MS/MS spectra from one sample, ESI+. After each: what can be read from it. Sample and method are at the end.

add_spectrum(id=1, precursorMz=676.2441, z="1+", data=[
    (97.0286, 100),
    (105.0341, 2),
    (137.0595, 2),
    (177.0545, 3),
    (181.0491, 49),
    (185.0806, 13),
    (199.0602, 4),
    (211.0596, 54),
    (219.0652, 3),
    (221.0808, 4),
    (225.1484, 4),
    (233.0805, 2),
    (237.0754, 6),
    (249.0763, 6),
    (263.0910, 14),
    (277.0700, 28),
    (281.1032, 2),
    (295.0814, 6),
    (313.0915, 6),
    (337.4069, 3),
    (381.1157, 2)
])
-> C29H42NO17+; most likely C29H38O17 as [M+NH4]+. No structure assigned. Estimated probability 0.98. Eluted at 4.8 min.
Chance of each structure for C29H38O17 [M+NH4]+: 0.13 5''-O-Syringoylkelampayoside A, COc1cc(C(=O)OCC2(O)COC(OCC3OC(Oc4cc(OC)c(OC)c(OC)c4)C(O)C(O)C3O)C2O)cc(OC)c1O | 0.09 COc1cc(C(=O)OCC2(O)COC(OCC3OC(Oc4c(OC)cc(CO)cc4OC)C(O)C(O)C3O)C2O)cc(OC)c1O | 0.04 Albibrissinoside A, COc1cc(C(=O)OCC2(O)COC(OC3C(Oc4cc(OC)c(OC)c(OC)c4)OC(CO)C(O)C3O)C2O)cc(OC)c1O | 0.03 COc1cc(C(=O)OCC2(O)COC(OC3C(CO)OC(Oc4cc(OC)c(OC)c(OC)c4)C(O)C3O)C2O)cc(OC)c1O | 0.71 something else
Peaks: 313.0915 = C14H17O8+ | 295.0814 = C14H15O7+ | 277.0700 = C14H13O6+ | 263.0910 = C14H15O5+ | 249.0763 = C13H13O5+ | 237.0754 = C12H13O5+ | 225.1484 = C13H21O3+ | 211.0596 = C10H11O5+ | 185.0806 = C9H13O4+ | 181.0491 = C9H9O4+ | 97.0286 = C5H5O2+

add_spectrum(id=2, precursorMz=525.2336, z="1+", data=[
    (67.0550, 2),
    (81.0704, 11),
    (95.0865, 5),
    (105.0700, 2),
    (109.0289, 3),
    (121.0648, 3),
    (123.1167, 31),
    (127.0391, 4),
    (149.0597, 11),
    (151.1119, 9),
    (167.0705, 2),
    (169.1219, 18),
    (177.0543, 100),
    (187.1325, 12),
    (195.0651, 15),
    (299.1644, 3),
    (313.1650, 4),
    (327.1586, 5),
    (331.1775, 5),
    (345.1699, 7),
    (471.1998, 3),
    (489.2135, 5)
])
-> Ion formula C26H37O11+; adduct and structure open. Estimated probability 1.00. Eluted at 4.9 min.
Peaks: 489.2135 = C26H33O9+ | 345.1699 = C20H25O5+ | 327.1586 = C20H23O4+ | 313.1650 = C16H25O6+ | 195.0651 = C10H11O4+ | 187.1325 = C10H19O3+ | 177.0543 = C10H9O3+ | 169.1219 = C10H17O2+ | 151.1119 = C10H15O+ | 149.0597 = C9H9O2+ | 127.0391 = C6H7O3+ | 123.1167 = C9H15+ | 81.0704 = C6H9+

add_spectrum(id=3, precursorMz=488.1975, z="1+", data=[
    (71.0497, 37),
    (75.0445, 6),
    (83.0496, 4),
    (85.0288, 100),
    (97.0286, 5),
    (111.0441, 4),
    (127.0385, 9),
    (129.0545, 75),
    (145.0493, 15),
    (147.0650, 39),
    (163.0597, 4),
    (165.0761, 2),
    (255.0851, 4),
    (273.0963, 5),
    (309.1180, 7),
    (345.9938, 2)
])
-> C18H34NO14+; most likely C18H30O14 as [M+NH4]+. No structure assigned. Estimated probability 0.92. Eluted at 5.1 min.
Peaks: 309.1180 = C12H21O9+ | 255.0851 = C12H15O6+ | 163.0597 = C6H11O5+ | 147.0650 = C6H11O4+ | 145.0493 = C6H9O4+ | 129.0545 = C6H9O3+ | 127.0385 = C6H7O3+ | 97.0286 = C5H5O2+ | 85.0288 = C4H5O2+ | 83.0496 = C5H7O+ | 75.0445 = C3H7O2+ | 71.0497 = C4H7O+

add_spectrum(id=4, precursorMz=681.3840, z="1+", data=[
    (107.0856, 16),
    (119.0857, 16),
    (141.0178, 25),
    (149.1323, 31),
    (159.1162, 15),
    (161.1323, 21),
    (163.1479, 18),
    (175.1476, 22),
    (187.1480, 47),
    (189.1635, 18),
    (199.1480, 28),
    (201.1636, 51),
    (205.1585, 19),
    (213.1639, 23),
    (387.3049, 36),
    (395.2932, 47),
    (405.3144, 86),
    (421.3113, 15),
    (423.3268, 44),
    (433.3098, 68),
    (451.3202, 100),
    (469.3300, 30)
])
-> C36H57O12+; most likely C36H56O12 as [M+H]+. No structure assigned. Estimated probability 0.97. Eluted at 5.1 min.
Peaks: 469.3300 = C30H45O4+ | 451.3202 = C30H43O3+ | 423.3268 = C29H43O2+ | 421.3113 = C29H41O2+ | 405.3144 = C29H41O+ | 395.2932 = C27H39O2+ | 213.1639 = C16H21+ | 205.1585 = C14H21O+ | 201.1636 = C15H21+ | 199.1480 = C15H19+ | 189.1635 = C14H21+ | 187.1480 = C14H19+ | 175.1476 = C13H19+ | 163.1479 = C12H19+ | 161.1323 = C12H17+ | 159.1162 = C12H15+ | 149.1323 = C11H17+ | 141.0178 = C6H5O4+ | 119.0857 = C9H11+ | 107.0856 = C8H11+

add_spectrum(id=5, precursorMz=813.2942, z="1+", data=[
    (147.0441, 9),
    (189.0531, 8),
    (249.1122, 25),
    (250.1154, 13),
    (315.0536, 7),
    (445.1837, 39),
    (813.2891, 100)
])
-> No confident match or formula. Eluted at 5.1 min.

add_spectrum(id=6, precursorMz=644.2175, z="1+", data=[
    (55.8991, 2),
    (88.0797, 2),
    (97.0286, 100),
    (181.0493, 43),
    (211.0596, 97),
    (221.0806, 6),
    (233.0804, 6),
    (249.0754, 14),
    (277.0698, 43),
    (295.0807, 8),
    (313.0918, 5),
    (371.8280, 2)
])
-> C28H38NO16+; most likely C28H34O16 as [M+NH4]+. No structure assigned. Likely class: Tannins. Estimated probability 0.77. Eluted at 5.2 min.
Peaks: 313.0918 = C14H17O8+ | 295.0807 = C14H15O7+ | 277.0698 = C14H13O6+ | 249.0754 = C13H13O5+ | 233.0804 = C13H13O4+ | 221.0806 = C12H13O4+ | 211.0596 = C10H11O5+ | 181.0493 = C9H9O4+ | 97.0286 = C5H5O2+

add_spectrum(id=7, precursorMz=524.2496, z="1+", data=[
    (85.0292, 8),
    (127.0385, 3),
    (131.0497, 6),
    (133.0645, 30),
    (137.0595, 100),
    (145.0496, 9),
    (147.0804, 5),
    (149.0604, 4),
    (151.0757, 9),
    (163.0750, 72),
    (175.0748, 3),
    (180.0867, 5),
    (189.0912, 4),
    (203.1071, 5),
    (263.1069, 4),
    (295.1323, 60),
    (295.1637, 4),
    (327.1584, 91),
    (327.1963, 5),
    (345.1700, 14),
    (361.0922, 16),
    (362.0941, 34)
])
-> C26H38NO10+; most likely C26H34O10 as [M+NH4]+. No structure assigned. Estimated probability 0.95. Eluted at 5.2 min.
Peaks: 345.1700 = C20H25O5+ | 327.1963 = C21H27O3+ | 327.1584 = C20H23O4+ | 203.1071 = C13H15O2+ | 189.0912 = C12H13O2+ | 180.0867 = C6H14NO5+ | 163.0750 = C10H11O2+ | 151.0757 = C9H11O2+ | 149.0604 = C9H9O2+ | 147.0804 = C10H11O+ | 145.0496 = C6H9O4+ | 137.0595 = C8H9O2+ | 133.0645 = C9H9O+ | 131.0497 = C9H7O+ | 85.0292 = C4H5O2+

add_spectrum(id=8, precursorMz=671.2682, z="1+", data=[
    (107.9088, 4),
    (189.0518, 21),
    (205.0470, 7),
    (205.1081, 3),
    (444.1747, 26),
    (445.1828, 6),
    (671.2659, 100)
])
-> C33H44NaO13+; most likely C33H44O13 as [M+Na]+. No structure assigned. Estimated probability 0.91. Eluted at 5.2 min.
Peaks: 671.2659 = C33H44NaO13+ (precursor) | 205.0470 = C9H10NaO4+ | 189.0518 = C9H10NaO3+

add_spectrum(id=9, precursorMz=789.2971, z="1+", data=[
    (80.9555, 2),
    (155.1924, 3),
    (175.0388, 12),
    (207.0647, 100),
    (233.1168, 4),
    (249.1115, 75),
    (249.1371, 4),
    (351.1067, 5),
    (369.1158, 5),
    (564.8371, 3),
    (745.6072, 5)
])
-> C39H49O17+; most likely C39H48O17 as [M+H]+. No structure assigned. Likely class: Lignan glycosides. Estimated probability 0.99. Eluted at 5.2 min.
Chance of each structure for C39H48O17 [M+H]+: 0.48 COc1cc(C=CC(=O)OCC2OC(OCC3C(CO)Cc4cc(OC)c(O)c(OC)c4C3c3cc(OC)c(O)c(OC)c3)C(O)C(O)C2O)cc(OC)c1O | 0.06 COc1cc(C=CC(=O)OCC2OC(OCC3C(Cc4cc(OC)c(O)c(OC)c4)COC3c3cc(OC)c(O)c(OC)c3)C(O)C(O)C2O)cc(OC)c1O | 0.06 COc1cc(C=CC(=O)OCC2OC(OCC3C(OC)Cc4cc(OC)c(O)c(OC)c4C3c3cc(OC)c(O)c(OC)c3)C(O)C(O)C2O)cc(OC)c1O | 0.40 something else
Peaks: 369.1158 = C17H21O9+ | 351.1067 = C17H19O8+ | 249.1115 = C14H17O4+ | 207.0647 = C11H11O4+ | 175.0388 = C10H7O3+

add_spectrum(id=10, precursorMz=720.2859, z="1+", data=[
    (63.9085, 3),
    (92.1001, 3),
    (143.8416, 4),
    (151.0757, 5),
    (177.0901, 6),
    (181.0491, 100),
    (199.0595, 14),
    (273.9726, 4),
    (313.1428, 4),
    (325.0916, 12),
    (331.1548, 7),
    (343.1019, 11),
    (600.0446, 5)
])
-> C35H46NO15+; most likely C35H42O15 as [M+NH4]+. No structure assigned. Estimated probability 0.98. Eluted at 5.2 min.
Chance of each structure for C35H42O15 [M+NH4]+: 0.15 COc1cc(C2Oc3c(OC)cc(CCCO)cc3C2COC2OC(COC(=O)c3cc(OC)c(O)c(OC)c3)C(O)C(O)C2O)ccc1O (in silico) | 0.06 COc1cc(C2Oc3c(OC)cc(CCCO)cc3C2CO)ccc1OC1OC(COC(=O)c2cc(OC)c(O)c(OC)c2)C(O)C(O)C1O (in silico) | 0.79 something else
Peaks: 343.1019 = C15H19O9+ | 331.1548 = C19H23O5+ | 325.0916 = C15H17O8+ | 313.1428 = C19H21O4+ | 199.0595 = C9H11O5+ | 181.0491 = C9H9O4+ | 177.0901 = C11H13O2+ | 151.0757 = C9H11O2+

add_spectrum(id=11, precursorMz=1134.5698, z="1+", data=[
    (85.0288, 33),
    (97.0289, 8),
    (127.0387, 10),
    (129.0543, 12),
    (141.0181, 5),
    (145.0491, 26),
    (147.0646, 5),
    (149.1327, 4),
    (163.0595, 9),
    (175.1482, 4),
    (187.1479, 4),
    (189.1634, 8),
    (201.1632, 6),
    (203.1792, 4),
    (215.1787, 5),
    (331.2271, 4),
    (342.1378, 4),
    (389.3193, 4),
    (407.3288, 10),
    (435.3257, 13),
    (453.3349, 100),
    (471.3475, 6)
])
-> C54H88NO24+; most likely C54H84O24 as [M+NH4]+. No structure assigned. Estimated probability 0.98. Eluted at 5.2 min.
Peaks: 471.3475 = C30H47O4+ | 453.3349 = C30H45O3+ | 435.3257 = C30H43O2+ | 407.3288 = C29H43O+ | 389.3193 = C29H41+ | 331.2271 = C21H31O3+ | 215.1787 = C16H23+ | 203.1792 = C15H23+ | 201.1632 = C15H21+ | 189.1634 = C14H21+ | 163.0595 = C6H11O5+ | 147.0646 = C6H11O4+ | 145.0491 = C6H9O4+ | 141.0181 = C6H5O4+ | 129.0543 = C6H9O3+ | 127.0387 = C6H7O3+ | 97.0289 = C5H5O2+ | 85.0288 = C4H5O2+

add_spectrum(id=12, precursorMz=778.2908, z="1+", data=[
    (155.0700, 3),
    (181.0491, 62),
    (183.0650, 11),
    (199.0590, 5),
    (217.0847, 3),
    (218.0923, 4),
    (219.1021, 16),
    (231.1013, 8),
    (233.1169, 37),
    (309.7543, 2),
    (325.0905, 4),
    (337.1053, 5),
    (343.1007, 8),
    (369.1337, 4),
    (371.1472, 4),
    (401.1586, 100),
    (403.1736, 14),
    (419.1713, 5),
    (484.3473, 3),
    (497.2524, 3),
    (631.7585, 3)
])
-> C37H48NO17+; most likely C37H44O17 as [M+NH4]+. No structure assigned. Estimated probability 0.96. Eluted at 5.3 min.
Peaks: 419.1713 = C22H27O8+ | 403.1736 = C22H27O7+ | 401.1586 = C22H25O7+ | 371.1472 = C21H23O6+ | 369.1337 = C21H21O6+ | 343.1007 = C15H19O9+ | 337.1053 = C20H17O5+ | 325.0905 = C15H17O8+ | 233.1169 = C14H17O3+ | 231.1013 = C14H15O3+ | 219.1021 = C13H15O3+ | 199.0590 = C9H11O5+ | 183.0650 = C9H11O4+ | 181.0491 = C9H9O4+

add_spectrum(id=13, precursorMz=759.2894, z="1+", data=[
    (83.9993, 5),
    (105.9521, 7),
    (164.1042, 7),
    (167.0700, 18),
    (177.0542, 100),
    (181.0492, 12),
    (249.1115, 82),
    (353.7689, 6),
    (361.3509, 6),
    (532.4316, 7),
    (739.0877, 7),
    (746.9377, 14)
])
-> C38H47O16+; most likely C38H46O16 as [M+H]+. No structure assigned. Estimated probability 0.94. Eluted at 5.3 min.
Chance of each structure for C38H46O16 [M+H]+: 0.45 COc1cc(C=CC(=O)OCC2OC(OCC3C(Cc4cc(OC)c(O)c(OC)c4)COC3c3cc(OC)c(O)c(OC)c3)C(O)C(O)C2O)ccc1O | 0.55 something else
Peaks: 249.1115 = C14H17O4+ | 181.0492 = C9H9O4+ | 177.0542 = C10H9O3+ | 167.0700 = C9H11O3+

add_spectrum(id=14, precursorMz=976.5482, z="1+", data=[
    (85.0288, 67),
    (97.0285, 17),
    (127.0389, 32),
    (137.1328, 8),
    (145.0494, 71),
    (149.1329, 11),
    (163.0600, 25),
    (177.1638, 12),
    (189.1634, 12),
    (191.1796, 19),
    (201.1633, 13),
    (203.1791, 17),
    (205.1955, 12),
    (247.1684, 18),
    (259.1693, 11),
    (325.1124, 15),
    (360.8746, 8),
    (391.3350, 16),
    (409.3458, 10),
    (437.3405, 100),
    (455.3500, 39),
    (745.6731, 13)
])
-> C48H82NO19+; most likely C48H78O19 as [M+NH4]+. No structure assigned. Estimated probability 0.94. Eluted at 5.3 min.
Peaks: 455.3500 = C30H47O3+ | 437.3405 = C30H45O2+ | 409.3458 = C29H45O+ | 391.3350 = C29H43+ | 325.1124 = C12H21O10+ | 259.1693 = C17H23O2+ | 247.1684 = C16H23O2+ | 205.1955 = C15H25+ | 203.1791 = C15H23+ | 201.1633 = C15H21+ | 191.1796 = C14H23+ | 189.1634 = C14H21+ | 177.1638 = C13H21+ | 163.0600 = C6H11O5+ | 149.1329 = C11H17+ | 145.0494 = C6H9O4+ | 137.1328 = C10H17+ | 127.0389 = C6H7O3+ | 97.0285 = C5H5O2+ | 85.0288 = C4H5O2+

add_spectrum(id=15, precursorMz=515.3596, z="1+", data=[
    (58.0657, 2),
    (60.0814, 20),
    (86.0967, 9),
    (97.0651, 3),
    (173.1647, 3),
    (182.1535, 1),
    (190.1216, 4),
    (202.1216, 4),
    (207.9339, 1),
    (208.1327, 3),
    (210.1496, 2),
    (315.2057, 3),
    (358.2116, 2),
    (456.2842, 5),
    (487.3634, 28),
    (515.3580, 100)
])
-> Ion formula C29H47N4O4+; adduct and structure open. Estimated probability 0.97. Eluted at 5.3 min.
Chance of each structure for C29H47N4O4 [M]+: 0.13 CC(C)CC1NC(=O)C(NC(=O)C(CC(C)C)[N+](C)(C)C)C(C(C)C)Oc2ccc(cc2)C=CNC1=O | 0.87 something else
Peaks: 515.3580 = C29H47N4O4+ (precursor) | 487.3634 = C28H47N4O3+ | 456.2842 = C26H38N3O4+ | 358.2116 = C20H28N3O3+ | 315.2057 = C19H27N2O2+ | 210.1496 = C12H20NO2+ | 208.1327 = C12H18NO2+ | 202.1216 = C13H16NO+ | 190.1216 = C12H16NO+ | 182.1535 = C11H20NO+ | 173.1647 = C9H21N2O+ | 97.0651 = C6H9O+ | 86.0967 = C5H12N+ | 60.0814 = C3H10N+ | 58.0657 = C3H8N+

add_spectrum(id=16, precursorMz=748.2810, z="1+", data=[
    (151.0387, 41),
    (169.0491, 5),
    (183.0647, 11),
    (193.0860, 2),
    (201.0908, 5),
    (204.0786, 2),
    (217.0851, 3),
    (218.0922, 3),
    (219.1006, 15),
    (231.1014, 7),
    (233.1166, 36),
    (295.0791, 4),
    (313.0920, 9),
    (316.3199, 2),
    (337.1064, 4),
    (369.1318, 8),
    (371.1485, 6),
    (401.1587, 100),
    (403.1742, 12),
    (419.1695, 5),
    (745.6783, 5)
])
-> C36H46NO16+; most likely C36H42O16 as [M+NH4]+. No structure assigned. Estimated probability 0.93. Eluted at 5.3 min.
Peaks: 419.1695 = C22H27O8+ | 403.1742 = C22H27O7+ | 401.1587 = C22H25O7+ | 371.1485 = C21H23O6+ | 369.1318 = C21H21O6+ | 313.0920 = C14H17O8+ | 233.1166 = C14H17O3+ | 231.1014 = C14H15O3+ | 219.1006 = C13H15O3+ | 201.0908 = C13H13O2+ | 183.0647 = C9H11O4+ | 169.0491 = C8H9O4+ | 151.0387 = C8H7O3+

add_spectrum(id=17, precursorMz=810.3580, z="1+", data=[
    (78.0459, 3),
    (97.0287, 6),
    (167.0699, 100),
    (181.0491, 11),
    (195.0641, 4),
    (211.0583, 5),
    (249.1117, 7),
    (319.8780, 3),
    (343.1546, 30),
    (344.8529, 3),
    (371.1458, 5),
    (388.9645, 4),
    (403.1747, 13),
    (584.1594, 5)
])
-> No annotation. Eluted at 5.3 min.

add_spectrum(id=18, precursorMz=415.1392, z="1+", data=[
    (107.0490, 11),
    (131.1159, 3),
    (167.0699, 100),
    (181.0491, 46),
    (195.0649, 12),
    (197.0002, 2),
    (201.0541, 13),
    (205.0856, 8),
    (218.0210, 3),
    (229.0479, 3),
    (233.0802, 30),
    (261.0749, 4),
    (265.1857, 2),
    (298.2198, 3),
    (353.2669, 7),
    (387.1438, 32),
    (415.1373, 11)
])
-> Ion formula C22H23O8+; adduct and structure open. Estimated probability 0.99. Eluted at 5.4 min.
Chance of each structure: 0.19 COc1cc(C=C(C=O)C(C=O)=Cc2cc(OC)c(O)c(OC)c2)cc(OC)c1O as [M+H]+ | 0.07 C=C(C(=O)c1cc(OC)c(O)c(OC)c1)C(CO)C(=O)c1cc(OC)c(O)c(OC)c1 as [M+H-H2O]+ | 0.04 COc1cc(C2OC(=O)C3C(c4cc(OC)c(O)c(OC)c4)OCC23)cc(OC)c1O as [M+H-H2O]+ (in silico) | 0.70 something else
Peaks: 415.1373 = C22H23O8+ (precursor) | 387.1438 = C21H23O7+ | 261.0749 = C14H13O5+ | 233.0802 = C13H13O4+ | 205.0856 = C12H13O3+ | 201.0541 = C12H9O3+ | 195.0649 = C10H11O4+ | 181.0491 = C9H9O4+ | 167.0699 = C9H11O3+ | 107.0490 = C7H7O+

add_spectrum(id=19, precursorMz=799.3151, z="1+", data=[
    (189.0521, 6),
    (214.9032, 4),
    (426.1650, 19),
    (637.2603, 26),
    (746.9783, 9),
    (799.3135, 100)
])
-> No annotation. Eluted at 5.7 min.

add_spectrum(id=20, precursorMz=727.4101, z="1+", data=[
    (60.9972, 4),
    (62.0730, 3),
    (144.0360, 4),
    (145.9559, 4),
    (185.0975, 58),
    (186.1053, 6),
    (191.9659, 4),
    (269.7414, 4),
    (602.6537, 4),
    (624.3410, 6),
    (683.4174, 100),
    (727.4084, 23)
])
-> No confident match or formula. Eluted at 5.7 min.

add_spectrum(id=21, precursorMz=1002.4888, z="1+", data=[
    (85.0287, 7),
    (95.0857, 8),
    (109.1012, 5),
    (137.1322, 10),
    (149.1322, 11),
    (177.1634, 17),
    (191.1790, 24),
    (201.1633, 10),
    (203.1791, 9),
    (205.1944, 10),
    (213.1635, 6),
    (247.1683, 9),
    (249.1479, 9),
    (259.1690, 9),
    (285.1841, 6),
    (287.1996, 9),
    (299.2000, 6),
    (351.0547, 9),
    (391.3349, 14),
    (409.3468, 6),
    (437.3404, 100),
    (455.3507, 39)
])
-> C48H76NO21+; most likely C48H72O21 as [M+NH4]+. No structure assigned. Estimated probability 0.97. Eluted at 5.7 min.
Peaks: 455.3507 = C30H47O3+ | 437.3404 = C30H45O2+ | 409.3468 = C29H45O+ | 391.3349 = C29H43+ | 351.0547 = C12H15O12+ | 299.2000 = C20H27O2+ | 287.1996 = C19H27O2+ | 285.1841 = C19H25O2+ | 259.1690 = C17H23O2+ | 249.1479 = C15H21O3+ | 247.1683 = C16H23O2+ | 213.1635 = C16H21+ | 205.1944 = C15H25+ | 203.1791 = C15H23+ | 201.1633 = C15H21+ | 191.1790 = C14H23+ | 177.1634 = C13H21+ | 149.1322 = C11H17+ | 137.1322 = C10H17+ | 109.1012 = C8H13+ | 95.0857 = C7H11+ | 85.0287 = C4H5O2+

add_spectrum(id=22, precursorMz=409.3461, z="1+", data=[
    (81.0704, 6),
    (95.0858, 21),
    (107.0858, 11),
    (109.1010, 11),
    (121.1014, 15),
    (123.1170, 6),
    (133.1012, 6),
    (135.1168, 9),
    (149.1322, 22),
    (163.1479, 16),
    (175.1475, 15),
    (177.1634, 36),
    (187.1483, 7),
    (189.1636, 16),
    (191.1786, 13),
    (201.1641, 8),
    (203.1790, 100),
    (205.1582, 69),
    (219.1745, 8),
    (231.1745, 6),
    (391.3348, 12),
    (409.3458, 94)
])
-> Ion formula C29H45O+; adduct and structure open. Estimated probability 0.99. Eluted at 5.7 min.
Peaks: 409.3458 = C29H45O+ (precursor) | 391.3348 = C29H43+ | 231.1745 = C16H23O+ | 219.1745 = C15H23O+ | 205.1582 = C14H21O+ | 203.1790 = C15H23+ | 201.1641 = C15H21+ | 191.1786 = C14H23+ | 189.1636 = C14H21+ | 187.1483 = C14H19+ | 177.1634 = C13H21+ | 175.1475 = C13H19+ | 163.1479 = C12H19+ | 149.1322 = C11H17+ | 135.1168 = C10H15+ | 133.1012 = C10H13+ | 123.1170 = C9H15+ | 121.1014 = C9H13+ | 109.1010 = C8H13+ | 107.0858 = C8H11+ | 95.0858 = C7H11+ | 81.0704 = C6H9+

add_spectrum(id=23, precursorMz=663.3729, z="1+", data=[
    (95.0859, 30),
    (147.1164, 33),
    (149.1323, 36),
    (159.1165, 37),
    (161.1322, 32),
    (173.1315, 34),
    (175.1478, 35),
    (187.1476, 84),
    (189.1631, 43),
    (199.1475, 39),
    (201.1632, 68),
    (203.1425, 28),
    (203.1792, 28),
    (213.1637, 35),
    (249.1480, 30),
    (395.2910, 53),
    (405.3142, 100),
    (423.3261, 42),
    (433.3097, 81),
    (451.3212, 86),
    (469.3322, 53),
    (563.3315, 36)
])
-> Ion formula C36H55O11+; adduct and structure open. Estimated probability 1.00. Eluted at 5.9 min.
Peaks: 469.3322 = C30H45O4+ | 451.3212 = C30H43O3+ | 433.3097 = C30H41O2+ | 423.3261 = C29H43O2+ | 405.3142 = C29H41O+ | 249.1480 = C15H21O3+ | 213.1637 = C16H21+ | 203.1792 = C15H23+ | 203.1425 = C14H19O+ | 201.1632 = C15H21+ | 199.1475 = C15H19+ | 189.1631 = C14H21+ | 187.1476 = C14H19+ | 175.1478 = C13H19+ | 173.1315 = C13H17+ | 161.1322 = C12H17+ | 159.1165 = C12H15+ | 149.1323 = C11H17+ | 147.1164 = C11H15+ | 95.0859 = C7H11+

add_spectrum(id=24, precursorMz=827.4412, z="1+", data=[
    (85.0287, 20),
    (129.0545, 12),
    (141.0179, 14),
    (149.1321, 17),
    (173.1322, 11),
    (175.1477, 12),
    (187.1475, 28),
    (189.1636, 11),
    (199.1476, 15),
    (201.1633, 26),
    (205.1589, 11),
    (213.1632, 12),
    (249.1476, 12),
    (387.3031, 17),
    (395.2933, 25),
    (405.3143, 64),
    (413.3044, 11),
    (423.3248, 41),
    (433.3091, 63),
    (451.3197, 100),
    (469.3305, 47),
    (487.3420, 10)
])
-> C42H67O16+; most likely C42H66O16 as [M+H]+. No structure assigned. Estimated probability 0.98. Eluted at 6.0 min.
Peaks: 487.3420 = C30H47O5+ | 469.3305 = C30H45O4+ | 451.3197 = C30H43O3+ | 433.3091 = C30H41O2+ | 423.3248 = C29H43O2+ | 413.3044 = C27H41O3+ | 405.3143 = C29H41O+ | 395.2933 = C27H39O2+ | 387.3031 = C29H39+ | 249.1476 = C15H21O3+ | 213.1632 = C16H21+ | 205.1589 = C14H21O+ | 201.1633 = C15H21+ | 199.1476 = C15H19+ | 189.1636 = C14H21+ | 187.1475 = C14H19+ | 175.1477 = C13H19+ | 173.1322 = C13H17+ | 149.1321 = C11H17+ | 141.0179 = C6H5O4+ | 129.0545 = C6H9O3+ | 85.0287 = C4H5O2+

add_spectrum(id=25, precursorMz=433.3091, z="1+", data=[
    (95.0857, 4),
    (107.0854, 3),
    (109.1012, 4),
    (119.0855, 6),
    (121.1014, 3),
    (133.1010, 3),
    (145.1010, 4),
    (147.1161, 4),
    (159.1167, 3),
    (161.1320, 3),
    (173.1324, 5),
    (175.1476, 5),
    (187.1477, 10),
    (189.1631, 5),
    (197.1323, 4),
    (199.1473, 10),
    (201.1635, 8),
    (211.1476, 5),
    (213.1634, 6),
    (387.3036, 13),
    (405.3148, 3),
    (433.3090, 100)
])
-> Ion formula C30H41O2+; adduct and structure open. Estimated probability 0.99. Co-elutes with scan 23, which gives this ion as a fragment: possibly formed in the source. Eluted at 6.0 min.
Peaks: 433.3090 = C30H41O2+ (precursor) | 405.3148 = C29H41O+ | 387.3036 = C29H39+ | 213.1634 = C16H21+ | 211.1476 = C16H19+ | 201.1635 = C15H21+ | 199.1473 = C15H19+ | 197.1323 = C15H17+ | 189.1631 = C14H21+ | 187.1477 = C14H19+ | 175.1476 = C13H19+ | 173.1324 = C13H17+ | 161.1320 = C12H17+ | 159.1167 = C12H15+ | 147.1161 = C11H15+ | 145.1010 = C11H13+ | 133.1010 = C10H13+ | 121.1014 = C9H13+ | 119.0855 = C9H11+ | 109.1012 = C8H13+ | 107.0854 = C8H11+ | 95.0857 = C7H11+

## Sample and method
Source: Gardenia jasminoides
MS platform: Orbitrap Fusion
Material: stem
Setting: botanical garden, adult live plants
Project: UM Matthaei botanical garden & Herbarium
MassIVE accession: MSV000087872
